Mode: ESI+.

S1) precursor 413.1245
136.0613 (100, C5H6N5+), 97.0280 (21, C5H5O2+), 130.0495 (12, C5H8NO3+), 162.0216 (9, C5H8NO3S+), 218.0476 (8, C8H12NO4S+), 200.0371 (5, C8H10NO3S+), 164.0371 (3), 172.0420 (2), 122.0267 (2), 242.0467 (2), 224.0368 (1), 260.0582 (1), 158.0261 (1), 236.0585 (1)
-> Likely formula C15H20N6O6S ([M+H]+, ion C15H21N6O6S+). Observed at 1.2 min.
Possible structures for C15H20N6O6S [M+H]+ (probability): CC(=O)NC(CSCC1OC(n2cnc3c(N)ncnc32)C(O)C1O)C(=O)O (in silico): 0.22; other: 0.78

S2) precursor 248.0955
231.0682 (100, C10H15O4S+ (loss of NH3)), 171.0648 (64, C8H11O4+ (loss of C2H7NS)), 107.0488 (26, C7H7O+), 135.0437 (21, C8H7O2+), 153.0543 (20, C8H9O3+ (loss of C2H9NOS)), 116.1066 (11), 88.0753 (10), 187.0963 (8, C9H15O4+ (loss of CH3NS)), 125.0593 (7, C7H9O2+), 158.1172 (6, C8H16NO2+ (loss of C2H2O2S)), 143.0158 (4), 230.0811 (3), 157.0314 (3), 115.0749 (2), 83.0486 (2), 98.0960 (2), 189.0758 (2), 203.0365 (2)
-> Ion formula probably C10H18NO4S+. Observed at 2.0 min.

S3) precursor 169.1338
100.0752 (100, C5H10NO+ (loss of C4H7N)), 169.1328 (61, precursor), 141.0546 (4), 109.0644 (4), 151.0748 (3), 84.0803 (2), 123.0800 (2), 109.0392 (2), 125.0593 (2), 111.0435 (2), 109.0285 (2), 141.0696 (2), 95.0848 (1), 125.0414 (1)
-> The ion is C9H17N2O+. Observed at 0.8 min.

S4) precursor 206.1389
206.1380 (100, precursor), 188.1276 (28, C9H18NO3+ (loss of H2O)), 76.0752 (27, C3H10NO+), 170.1171 (12, C9H16NO2+ (loss of 2 H2O)), 146.0596 (11), 102.0544 (11, C4H8NO2+), 146.0806 (5), 88.0211 (2), 174.0544 (2), 103.0751 (2, C5H11O2+), 58.0648 (2, C3H8N+), 136.0758 (1)
-> C9H19NO4, [M+H]+: Dexpanthenol or an isomer (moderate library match). CC(C)(CO)C(O)C(=O)NCCCO. Observed at 1.6 min.

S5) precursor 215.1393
198.1119 (100, C10H16NO3+ (loss of NH3)), 86.0959 (60, C5H12N+), 215.1395 (55, precursor), 169.1330 (10, C9H17N2O+ (loss of CH2O2)), 139.0722 (6), 130.0494 (5, C5H8NO3+ (loss of C5H11N)), 116.0701 (3), 72.0803 (2), 84.0440 (2), 151.0722 (2)
-> Likely formula C10H18N2O3 ([M+H]+, ion C10H19N2O3+). Observed at 1.8 min.
Possible structures for C10H18N2O3 [M+H]+ (probability): 2-amino-5-oxo-5-piperidin-1-ylpentanoic acid, NC(CCC(=O)N1CCCCC1)C(=O)O (in silico): 0.13; other: 0.87

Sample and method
Source given for the study: environmental samples
Instrument: LTQ Orbitrap Elite
Material: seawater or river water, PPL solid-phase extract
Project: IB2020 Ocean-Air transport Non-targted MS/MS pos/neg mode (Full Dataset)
